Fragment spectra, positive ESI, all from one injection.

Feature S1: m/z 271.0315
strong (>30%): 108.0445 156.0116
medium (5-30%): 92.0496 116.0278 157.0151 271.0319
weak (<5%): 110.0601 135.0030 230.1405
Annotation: Assigned ions: 156.0116 C6H6NO2S+, 116.0278 C3H6N3S+, 108.0445 C6H6NO+, 92.0496 C6H6N+. [M+H]+, C9H10N4O2S2, Cc1nnc(NS(=O)(=O)c2ccc(N)cc2)s1, sulfamethizole [level 2]. Belongs to Benzenoids / Benzene and substituted derivatives. Elutes at 17 s.

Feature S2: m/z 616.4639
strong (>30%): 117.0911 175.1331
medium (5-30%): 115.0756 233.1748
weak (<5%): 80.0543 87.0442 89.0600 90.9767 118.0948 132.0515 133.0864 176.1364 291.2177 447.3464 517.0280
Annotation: Main product ions: 233.1748 C12H25O4+, 175.1331 C9H19O3+, 133.0864 C6H13O3+, 117.0911 C6H13O2+, 115.0756 C6H11O2+, 89.0600 C4H9O2+. PPG (10), CC(O)COC(C)COC(C)COC(C)COC(C)COC(C)COC(C)COC(C)COC(C)COC(C)CO or a close isomer (C30H62O11, [M+NH4]+). Class: Organooxygen compounds. Confidence 0.92. Elutes at 111 s.
Chance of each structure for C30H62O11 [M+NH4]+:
0.23 PPG (10), CC(O)COC(C)COC(C)COC(C)COC(C)COC(C)COC(C)COC(C)COC(C)COC(C)CO
0.10 CC(O)COC(C)COC(C)COC(C)COC(C)COCC(C)OCC(C)OCC(C)OCC(C)OCC(C)O
0.67 other

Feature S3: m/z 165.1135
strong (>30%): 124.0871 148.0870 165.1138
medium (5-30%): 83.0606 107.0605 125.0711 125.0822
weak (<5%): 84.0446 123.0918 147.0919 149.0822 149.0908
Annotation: Peaks explained: 148.0870 C8H10N3+, 124.0871 C6H10N3+, 107.0605 C6H7N2+. The ion is C8H13N4+. Confidence 1.00. Elutes at 16 s.

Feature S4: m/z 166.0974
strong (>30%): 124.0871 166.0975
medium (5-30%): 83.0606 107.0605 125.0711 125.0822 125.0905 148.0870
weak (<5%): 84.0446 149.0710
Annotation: Peaks explained: 148.0870 C8H10N3+, 124.0871 C6H10N3+. C8H12N3O+; most likely C8H11N3O as [M+H]+. No structure assigned. Confidence 0.89. Elutes at 28 s.
Chance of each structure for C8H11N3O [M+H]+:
0.09 N-(2,5-dimethylpyrimidin-4-yl)acetamide, CC(=O)Nc1nc(C)ncc1C (in silico)
0.04 CC(=O)Nc1cnc(C)nc1C (in silico)
0.04 CC(=O)Nc1nc(C)cnc1C (in silico)
0.83 other

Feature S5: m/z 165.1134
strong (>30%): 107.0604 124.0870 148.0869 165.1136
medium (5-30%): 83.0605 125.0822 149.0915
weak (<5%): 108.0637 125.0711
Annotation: The ion is C8H13N4+. Confidence 1.00. Elutes at 40 s.

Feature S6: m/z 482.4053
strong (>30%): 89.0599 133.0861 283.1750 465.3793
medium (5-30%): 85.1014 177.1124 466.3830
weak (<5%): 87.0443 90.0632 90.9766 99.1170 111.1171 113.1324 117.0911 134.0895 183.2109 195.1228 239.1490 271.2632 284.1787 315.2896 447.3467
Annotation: Assigned ions: 465.3793 C25H53O7+, 283.1750 C12H27O7+. C25H56NO7+; most likely C25H52O7 as [M+NH4]+. No structure assigned. Confidence 0.99. Elutes at 29 s.
Chance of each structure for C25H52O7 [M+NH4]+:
0.30 CCCCCCCCCCCCCOCCOCCOCCOCCOCCOCCO
0.09 CC(C)CCCCCCCCCCOCCOCCOCCOCCOCCOCCO
0.61 other

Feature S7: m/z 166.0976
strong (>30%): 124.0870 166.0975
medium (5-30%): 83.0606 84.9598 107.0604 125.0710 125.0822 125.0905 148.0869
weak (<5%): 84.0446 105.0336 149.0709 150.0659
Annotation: Fragment formulas: 148.0869 C8H10N3+, 125.0710 C6H9N2O+, 124.0870 C6H10N3+, 107.0604 C6H7N2+, 83.0606 C4H7N2+. The ion is C8H12N3O+. Confidence 0.99. Elutes at 142 s.

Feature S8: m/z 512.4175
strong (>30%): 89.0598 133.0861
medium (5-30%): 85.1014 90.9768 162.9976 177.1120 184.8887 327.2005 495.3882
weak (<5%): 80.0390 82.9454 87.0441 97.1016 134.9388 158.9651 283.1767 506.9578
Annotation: Assigned ions: 133.0861 C6H13O3+, 89.0598 C4H9O2+, 85.1014 C6H13+. C26H58NO8+; most likely C26H54O8 as [M+NH4]+. No structure assigned. Class: Organooxygen compounds. Confidence 0.92. Elutes at 148 s.
Chance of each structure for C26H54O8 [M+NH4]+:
0.30 Dodecylheptaglycol, CCCCCCCCCCCCOCCOCCOCCOCCOCCOCCOCCO
0.05 CCCCCCCCCCC(C)OCCOCCOCCOCCOCCOCCOCCO (in silico)
0.65 other

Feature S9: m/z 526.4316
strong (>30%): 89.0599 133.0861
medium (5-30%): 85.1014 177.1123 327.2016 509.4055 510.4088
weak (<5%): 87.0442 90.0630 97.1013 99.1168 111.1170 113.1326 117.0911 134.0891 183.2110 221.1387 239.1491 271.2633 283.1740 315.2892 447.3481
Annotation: Peaks explained: 509.4055 C27H57O8+, 85.1014 C6H13+. C27H60NO8+; most likely C27H56O8 as [M+NH4]+. No structure assigned. Class: Organooxygen compounds. Confidence 0.95. Elutes at 29 s.
Chance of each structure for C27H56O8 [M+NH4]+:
0.19 CCCCCCCCCCCCCOCCOCCOCCOCCOCCOCCOCCO
0.10 CCCCCCCCCCCC(C)OCCOCCOCCOCCOCCOCCOCCO (in silico)
0.71 other

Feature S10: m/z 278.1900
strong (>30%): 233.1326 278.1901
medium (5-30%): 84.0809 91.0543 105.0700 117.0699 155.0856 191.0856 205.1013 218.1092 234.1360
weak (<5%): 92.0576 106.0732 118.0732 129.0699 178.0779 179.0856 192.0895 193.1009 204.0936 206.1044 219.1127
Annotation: Assigned ions: 233.1326 C18H17+, 105.0700 C8H9+, 91.0543 C7H7+. The ion is C20H24N+. Class: Dibenzocycloheptenes. Confidence 1.00. Elutes at 38 s.

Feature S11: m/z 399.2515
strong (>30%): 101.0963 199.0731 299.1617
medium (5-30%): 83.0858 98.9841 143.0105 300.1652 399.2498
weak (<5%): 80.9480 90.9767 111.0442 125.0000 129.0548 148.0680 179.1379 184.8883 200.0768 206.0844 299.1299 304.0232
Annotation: Fragments: 299.1617 C12H28O6P+, 199.0731 C6H16O5P+, 143.0105 C2H8O5P+, 101.0963 C6H13O+, 98.9841 H4O4P+, 83.0858 C6H11+. Formula C18H39O7P, ion [M+H]+. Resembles Tri(butoxyethyl)phosphate (CCCCOCCOP(=O)(OCCOCCCC)OCCOCCCC) but not peak for peak; possibly an isomer. Elutes at 136 s.

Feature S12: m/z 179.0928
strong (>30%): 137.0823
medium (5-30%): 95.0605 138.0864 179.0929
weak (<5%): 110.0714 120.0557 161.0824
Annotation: Fragment formulas: 161.0824 C8H9N4+, 137.0823 C6H9N4+, 120.0557 C6H6N3+, 95.0605 C5H7N2+. The ion is C8H11N4O+. Confidence 1.00. Elutes at 7 s.

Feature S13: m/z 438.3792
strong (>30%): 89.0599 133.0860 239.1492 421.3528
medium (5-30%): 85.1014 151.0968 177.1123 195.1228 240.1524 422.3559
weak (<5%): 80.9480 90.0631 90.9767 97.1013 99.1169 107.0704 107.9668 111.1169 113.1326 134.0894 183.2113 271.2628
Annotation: Peaks explained: 421.3528 C23H49O6+, 239.1492 C10H23O6+, 151.0968 C6H15O4+, 85.1014 C6H13+. C23H52NO6+; most likely C23H48O6 as [M+NH4]+. No structure assigned. Confidence 0.99. Elutes at 29 s.
Chance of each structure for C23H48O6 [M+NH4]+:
0.30 2-[2-[2-[2-(2-tridecoxyethoxy)ethoxy]ethoxy]ethoxy]ethanol, CCCCCCCCCCCCCOCCOCCOCCOCCOCCO
0.70 other

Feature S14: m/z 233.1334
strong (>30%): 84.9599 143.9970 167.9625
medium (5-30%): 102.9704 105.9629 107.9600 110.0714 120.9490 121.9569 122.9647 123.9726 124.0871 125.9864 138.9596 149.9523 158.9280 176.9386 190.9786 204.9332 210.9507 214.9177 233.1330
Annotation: No confident match or formula. Elutes at 41 s.

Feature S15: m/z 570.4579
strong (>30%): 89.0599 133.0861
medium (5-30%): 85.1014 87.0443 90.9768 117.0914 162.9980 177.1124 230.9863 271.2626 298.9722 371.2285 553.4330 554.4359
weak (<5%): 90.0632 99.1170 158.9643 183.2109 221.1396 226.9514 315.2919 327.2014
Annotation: Peaks explained: 177.1124 C8H17O4+, 133.0861 C6H13O3+, 89.0599 C4H9O2+, 85.1014 C6H13+. C29H64NO9+; most likely C29H60O9 as [M+NH4]+. No structure assigned. Class: Organooxygen compounds. Confidence 0.92. Elutes at 30 s.
Chance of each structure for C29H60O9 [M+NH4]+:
0.26 CCCCCCCCCCCC(C)OCCOCCOCCOCCOCCOCCOCCOCCO
0.14 CCCCCCCCCCCCCOCCOCCOCCOCCOCCOCCOCCOCCO
0.04 CCCCCCCCCCC(CC)OCCOCCOCCOCCOCCOCCOCCOCCO (in silico)
0.03 CCCCCCC(CCCCCC)OCCOCCOCCOCCOCCOCCOCCOCCO (in silico)
0.53 other

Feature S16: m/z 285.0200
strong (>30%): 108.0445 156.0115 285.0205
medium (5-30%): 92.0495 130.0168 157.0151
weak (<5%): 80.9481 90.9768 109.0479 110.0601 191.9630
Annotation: Main product ions: 156.0115 C6H6NO2S+, 130.0168 C4H5ClN3+, 108.0445 C6H6NO+. Neutral formula C10H9ClN4O2S ([M+H]+); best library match Sulfachloropyridazine, SMILES Nc1ccc(S(=O)(=O)Nc2ccc(Cl)nn2)cc1. The isomer Sulfaclozine (Nc1ccc(S(=O)(=O)Nc2cncc(Cl)n2)cc1) fits about as well. (Benzenoids / Benzene and substituted derivatives). Elutes at 17 s.

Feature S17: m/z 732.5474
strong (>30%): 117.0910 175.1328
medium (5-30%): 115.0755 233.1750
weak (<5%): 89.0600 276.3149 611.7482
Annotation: Assigned ions: 175.1328 C9H19O3+, 117.0910 C6H13O2+. PPG (12), CC(O)COC(C)COC(C)COC(C)COC(C)COC(C)COC(C)COC(C)COC(C)COC(C)COC(C)COC(C)CO or a close isomer (C36H74O13, [M+NH4]+). Class: Organooxygen compounds. Confidence 0.93. Elutes at 123 s.
Chance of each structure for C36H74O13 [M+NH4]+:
0.44 PPG (12), CC(O)COC(C)COC(C)COC(C)COC(C)COC(C)COC(C)COC(C)COC(C)COC(C)COC(C)COC(C)CO
0.56 other

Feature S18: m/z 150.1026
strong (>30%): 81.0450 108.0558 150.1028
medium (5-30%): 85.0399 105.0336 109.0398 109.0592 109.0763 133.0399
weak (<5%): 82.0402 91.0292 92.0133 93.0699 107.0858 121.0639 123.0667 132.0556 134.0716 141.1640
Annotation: Peaks explained: 109.0763 C6H9N2+, 108.0558 C5H6N3+, 82.0402 C3H4N3+, 81.0450 C4H5N2+. C8H12N3+; most likely C8H11N3 as [M+H]+. No structure assigned. Confidence 0.96. Elutes at 5 s.

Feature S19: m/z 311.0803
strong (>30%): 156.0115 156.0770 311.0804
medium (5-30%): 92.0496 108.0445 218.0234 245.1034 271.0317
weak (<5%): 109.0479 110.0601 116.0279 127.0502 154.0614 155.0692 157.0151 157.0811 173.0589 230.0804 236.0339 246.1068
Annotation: Peaks explained: 245.1034 C12H13N4O2+, 156.0770 C6H10N3O2+, 156.0115 C6H6NO2S+, 108.0445 C6H6NO+. [M+H]+ of Sulfadimethoxine (C12H14N4O4S); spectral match. COc1cc(NS(=O)(=O)c2ccc(N)cc2)nc(OC)n1 The isomer Sulfadoxine (COc1ncnc(NS(=O)(=O)c2ccc(N)cc2)c1OC) fits about as well. Elutes at 17 s.

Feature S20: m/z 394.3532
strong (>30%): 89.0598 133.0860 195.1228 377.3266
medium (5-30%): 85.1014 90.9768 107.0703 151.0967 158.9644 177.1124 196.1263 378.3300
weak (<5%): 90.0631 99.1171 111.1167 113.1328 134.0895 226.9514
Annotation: Main product ions: 377.3266 C21H45O5+, 195.1228 C8H19O5+, 85.1014 C6H13+. C21H48NO5+; most likely C21H44O5 as [M+NH4]+. No structure assigned. Confidence 0.96. Elutes at 29 s.
Chance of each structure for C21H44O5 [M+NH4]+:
0.30 2-[2-[2-(2-tridecoxyethoxy)ethoxy]ethoxy]ethanol, CCCCCCCCCCCCCOCCOCCOCCOCCO
0.05 2-[2-[2-[2-(11-methyldodecoxy)ethoxy]ethoxy]ethoxy]ethanol, CC(C)CCCCCCCCCCOCCOCCOCCOCCO
0.65 other

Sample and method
Acquired on: Q Exactive
Run type: blank
Title: ONR RatStudy
MassIVE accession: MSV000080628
